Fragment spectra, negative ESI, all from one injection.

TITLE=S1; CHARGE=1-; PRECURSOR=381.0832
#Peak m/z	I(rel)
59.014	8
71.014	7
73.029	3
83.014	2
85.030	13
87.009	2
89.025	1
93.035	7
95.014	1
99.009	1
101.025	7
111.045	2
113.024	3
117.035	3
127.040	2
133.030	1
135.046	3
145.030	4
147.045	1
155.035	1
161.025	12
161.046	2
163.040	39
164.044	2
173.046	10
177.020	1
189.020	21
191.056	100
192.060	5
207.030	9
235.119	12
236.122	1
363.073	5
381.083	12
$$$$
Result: Level 3: related to the [M-H]- ion of Chlorogenic Acid, O=C(C=Cc1ccc(O)c(O)c1)OC1CC(O)(C(=O)O)CC(O)C1O, with +CO (+27.9949 Da). Ion C17H17O10-, neutral C17H18O10. The link is tentative. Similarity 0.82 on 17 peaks. Collision energy 27.5.

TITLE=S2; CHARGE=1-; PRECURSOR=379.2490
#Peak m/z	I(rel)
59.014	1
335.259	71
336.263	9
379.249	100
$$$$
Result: C22H35O5-; most likely C22H36O5 as [M-H]-. No structure assigned. Estimated probability 0.91. Collision energy 27.5.
Ranked candidates for C22H36O5 [M-H]-: 0.08 CCCCC(C)CCC=CC1CCC(=O)C1CCCCC(O)=C(O)C(=O)O | 0.05 CCCCC(C)(C)CC=CC1CCC(=O)C1CCCCC(O)=C(O)C(=O)O | 0.04 2,3,4-trihydroxy-6-pentadecylbenzoic acid, CCCCCCCCCCCCCCCc1cc(O)c(O)c(O)c1C(=O)O | 0.83 none of these

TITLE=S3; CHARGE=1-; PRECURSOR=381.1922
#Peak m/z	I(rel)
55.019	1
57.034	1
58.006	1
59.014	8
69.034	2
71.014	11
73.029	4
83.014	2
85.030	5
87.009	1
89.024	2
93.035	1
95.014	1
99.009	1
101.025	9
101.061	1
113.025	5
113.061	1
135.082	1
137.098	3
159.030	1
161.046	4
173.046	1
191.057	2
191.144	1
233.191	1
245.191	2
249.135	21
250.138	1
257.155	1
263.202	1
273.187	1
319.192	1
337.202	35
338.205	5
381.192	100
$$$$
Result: Assigned ions: 337.202 C19H29O5-, 249.135 C11H21O6-, 101.025 C4H5O3-, 85.030 C4H5O2-, 71.014 C3H3O2-, 59.014 C2H3O2-. C20H29O7-; most likely C20H30O7 as [M-H]-. No structure assigned. Estimated probability 0.97. Collision energy 27.5.

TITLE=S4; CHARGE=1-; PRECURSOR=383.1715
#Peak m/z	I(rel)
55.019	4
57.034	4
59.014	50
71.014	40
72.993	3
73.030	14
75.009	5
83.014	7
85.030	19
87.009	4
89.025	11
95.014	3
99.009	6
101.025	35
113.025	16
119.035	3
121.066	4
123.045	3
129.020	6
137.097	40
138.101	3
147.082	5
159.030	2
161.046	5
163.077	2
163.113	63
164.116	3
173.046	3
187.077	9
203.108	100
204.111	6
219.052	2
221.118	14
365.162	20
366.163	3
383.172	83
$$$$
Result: C19H27O8-; most likely C19H28O8 as [M-H]-. No structure assigned. Estimated probability 0.99. Collision energy 27.5.
Ranked candidates for C19H28O8 [M-H]-: 0.12 Excoecarioside B, CC1C=CC2(O1)C(COC1OC(CO)C(O)C(O)C1O)=CC(=O)CC2(C)C | 0.11 CC1=CC(=O)CC(C)(C)C1C=CC(=O)COC1OC(CO)C(O)C(O)C1O (in silico) | 0.77 none of these

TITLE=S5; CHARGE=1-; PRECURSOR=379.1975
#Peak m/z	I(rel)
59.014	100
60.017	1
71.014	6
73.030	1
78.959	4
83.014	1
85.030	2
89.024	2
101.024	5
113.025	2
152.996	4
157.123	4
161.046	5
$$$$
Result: Fragment formulas: 101.024 C4H5O3-, 71.014 C3H3O2-, 59.014 C2H3O2-. Ion formula C17H31O9-; adduct and structure open. Estimated probability 1.00. Collision energy 27.5.

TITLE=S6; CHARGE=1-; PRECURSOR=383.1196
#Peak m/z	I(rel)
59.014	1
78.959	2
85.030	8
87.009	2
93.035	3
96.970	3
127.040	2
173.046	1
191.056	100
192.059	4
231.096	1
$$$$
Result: Ion formula C14H23O12-; adduct and structure open. Likely class: Organooxygen compounds. Estimated probability 1.00. Collision energy 27.5.

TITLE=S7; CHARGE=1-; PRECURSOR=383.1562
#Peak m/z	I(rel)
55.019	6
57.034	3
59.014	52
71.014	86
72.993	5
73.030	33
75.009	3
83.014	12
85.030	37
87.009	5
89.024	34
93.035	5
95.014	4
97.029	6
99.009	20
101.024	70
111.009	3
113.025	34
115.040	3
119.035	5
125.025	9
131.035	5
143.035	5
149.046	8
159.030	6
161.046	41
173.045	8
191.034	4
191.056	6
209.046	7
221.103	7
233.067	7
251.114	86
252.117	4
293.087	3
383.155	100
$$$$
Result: Level 3: related to the [M-H]- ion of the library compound, CCCOC1OC(CO)C(O)C(O)C1OC1OCC(O)C(O)C1O, with +CH2O (+30.0106 Da). Likely C15H28O11, observed as [M-H]-. Treat the relationship as a lead only. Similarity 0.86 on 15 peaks. Collision energy 27.5.

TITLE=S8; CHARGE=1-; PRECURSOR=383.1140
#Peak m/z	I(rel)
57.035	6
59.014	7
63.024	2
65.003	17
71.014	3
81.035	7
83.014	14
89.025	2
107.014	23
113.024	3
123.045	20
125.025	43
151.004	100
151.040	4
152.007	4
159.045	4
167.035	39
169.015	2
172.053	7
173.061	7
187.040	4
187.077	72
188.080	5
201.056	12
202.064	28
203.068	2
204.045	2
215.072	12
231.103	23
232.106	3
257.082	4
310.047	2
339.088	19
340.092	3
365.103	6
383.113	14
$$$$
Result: C21H19O7-; most likely C21H20O7 as [M-H]-. No structure assigned. Estimated probability 1.00. Collision energy 27.5.

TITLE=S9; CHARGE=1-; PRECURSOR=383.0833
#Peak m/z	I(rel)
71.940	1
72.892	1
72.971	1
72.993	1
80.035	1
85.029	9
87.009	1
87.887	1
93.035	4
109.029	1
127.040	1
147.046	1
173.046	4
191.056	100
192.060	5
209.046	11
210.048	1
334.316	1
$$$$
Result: Peaks explained: 209.046 C10H9O5-, 191.056 C7H11O6-, 93.035 C6H5O-, 85.029 C4H5O2-. Ion formula probably C13H19O13-. Estimated probability 0.65. Collision energy 27.5.

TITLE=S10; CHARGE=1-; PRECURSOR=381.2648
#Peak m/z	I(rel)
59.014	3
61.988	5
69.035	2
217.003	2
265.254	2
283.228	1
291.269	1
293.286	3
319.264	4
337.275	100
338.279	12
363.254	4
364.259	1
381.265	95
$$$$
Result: Main product ions: 363.254 C22H35O4-, 337.275 C21H37O3-. C22H37O5-; most likely C22H38O5 as [M-H]-. No structure assigned. Estimated probability 1.00. Collision energy 27.5.
Ranked candidates for C22H38O5 [M-H]-: 0.16 2-[(E)-18-oxooctadec-10-en-9-yl]butanedioic acid, CCCCCCCCC(C=CCCCCCCC=O)C(CC(=O)O)C(=O)O | 0.07 9-(3-oxodioxan-4-yl)octadec-10-enoic acid, CCCCCCCC=CC(CCCCCCCC(=O)O)C1CCOOC1=O | 0.77 none of these

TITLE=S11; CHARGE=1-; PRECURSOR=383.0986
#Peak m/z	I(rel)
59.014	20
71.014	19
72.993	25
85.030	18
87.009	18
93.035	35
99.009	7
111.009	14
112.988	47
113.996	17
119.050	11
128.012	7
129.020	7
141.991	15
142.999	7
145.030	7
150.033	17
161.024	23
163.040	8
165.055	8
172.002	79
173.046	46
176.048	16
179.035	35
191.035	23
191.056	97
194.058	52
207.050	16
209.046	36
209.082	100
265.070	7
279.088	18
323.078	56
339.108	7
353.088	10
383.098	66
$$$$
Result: Fragment formulas: 209.082 C11H13O4-, 191.056 C7H11O6-. Ion formula C17H19O10-; adduct and structure open. Estimated probability 1.00. Collision energy 27.5.

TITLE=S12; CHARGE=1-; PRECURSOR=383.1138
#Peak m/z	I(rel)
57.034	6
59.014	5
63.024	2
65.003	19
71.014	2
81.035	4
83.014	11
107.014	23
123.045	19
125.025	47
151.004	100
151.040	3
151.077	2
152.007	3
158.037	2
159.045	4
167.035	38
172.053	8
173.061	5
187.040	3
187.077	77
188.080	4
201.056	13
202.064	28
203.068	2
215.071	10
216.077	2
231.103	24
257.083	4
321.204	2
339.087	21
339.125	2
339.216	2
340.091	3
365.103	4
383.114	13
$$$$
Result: C21H19O7-; most likely C21H20O7 as [M-H]-. No structure assigned. Estimated probability 1.00. Collision energy 27.5.

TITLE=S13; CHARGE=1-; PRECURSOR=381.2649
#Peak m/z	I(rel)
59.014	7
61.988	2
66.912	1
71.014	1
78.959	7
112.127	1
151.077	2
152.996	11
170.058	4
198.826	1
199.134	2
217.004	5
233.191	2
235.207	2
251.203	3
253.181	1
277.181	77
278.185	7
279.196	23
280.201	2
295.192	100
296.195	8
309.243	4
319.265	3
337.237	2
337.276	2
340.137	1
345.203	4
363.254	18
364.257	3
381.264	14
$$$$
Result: C22H37O5-; most likely C22H38O5 as [M-H]-. No structure assigned. Likely class: Fatty Acyls. Estimated probability 0.99. Collision energy 27.5.

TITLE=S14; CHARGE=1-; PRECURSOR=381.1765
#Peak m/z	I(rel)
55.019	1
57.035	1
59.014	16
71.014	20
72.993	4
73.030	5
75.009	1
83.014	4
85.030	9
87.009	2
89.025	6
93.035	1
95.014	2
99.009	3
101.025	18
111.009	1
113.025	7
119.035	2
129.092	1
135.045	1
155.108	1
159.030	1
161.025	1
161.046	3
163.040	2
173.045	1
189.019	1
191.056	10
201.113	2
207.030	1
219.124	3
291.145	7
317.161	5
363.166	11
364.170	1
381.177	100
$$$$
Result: C16H29O10-; most likely C16H30O10 as [M-H]-. No structure assigned. Estimated probability 0.94. Collision energy 27.5.

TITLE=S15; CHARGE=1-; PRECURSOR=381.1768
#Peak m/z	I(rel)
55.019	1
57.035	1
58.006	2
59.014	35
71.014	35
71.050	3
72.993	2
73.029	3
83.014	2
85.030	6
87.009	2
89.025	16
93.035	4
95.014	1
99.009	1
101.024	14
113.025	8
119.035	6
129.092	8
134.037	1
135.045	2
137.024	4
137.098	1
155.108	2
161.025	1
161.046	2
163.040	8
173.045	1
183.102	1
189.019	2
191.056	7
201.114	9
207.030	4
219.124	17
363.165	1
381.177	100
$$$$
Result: Ion formula C16H29O10-; adduct and structure open. Estimated probability 1.00. Collision energy 27.5.

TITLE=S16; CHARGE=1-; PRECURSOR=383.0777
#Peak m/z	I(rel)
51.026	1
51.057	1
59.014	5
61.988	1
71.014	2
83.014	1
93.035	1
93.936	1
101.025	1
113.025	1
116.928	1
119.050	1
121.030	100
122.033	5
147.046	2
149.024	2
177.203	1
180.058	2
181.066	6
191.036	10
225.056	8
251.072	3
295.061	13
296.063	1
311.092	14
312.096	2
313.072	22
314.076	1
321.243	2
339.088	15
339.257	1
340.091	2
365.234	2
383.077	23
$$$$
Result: C20H15O8-; most likely C20H16O8 as [M-H]-. No structure assigned. Estimated probability 0.95. Collision energy 27.5.
Ranked candidates for C20H16O8 [M-H]-: 0.34 O=C1OCCOC(=O)c2ccc(cc2)C(=O)OCCOC(=O)c2ccc1cc2 | 0.15 O=C1OCCOC(=O)c2ccccc2C(=O)OCCOC(=O)c2ccccc21 | 0.09 O=C1OCCOC(=O)c2cccc(c2)C(=O)OCCOC(=O)c2cccc1c2 | 0.42 none of these

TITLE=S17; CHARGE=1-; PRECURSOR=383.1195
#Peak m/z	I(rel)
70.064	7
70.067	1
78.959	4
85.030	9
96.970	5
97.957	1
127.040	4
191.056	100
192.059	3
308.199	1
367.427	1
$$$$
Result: Ion formula C14H23O12-; adduct and structure open. Likely class: Organooxygen compounds. Estimated probability 1.00. Collision energy 27.5.

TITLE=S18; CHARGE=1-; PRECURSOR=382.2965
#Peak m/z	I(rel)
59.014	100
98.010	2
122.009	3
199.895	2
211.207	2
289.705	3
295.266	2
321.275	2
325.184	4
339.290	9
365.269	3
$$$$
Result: Ion formula C22H40NO4-; adduct and structure open. Estimated probability 0.98. Collision energy 27.5.

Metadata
Species named by the depositors: Ilex latifolia
Acquired on: Q Exactive
Dataset: Reference metabolome of Ilex latifolia, several tissues, redundant spectra removed
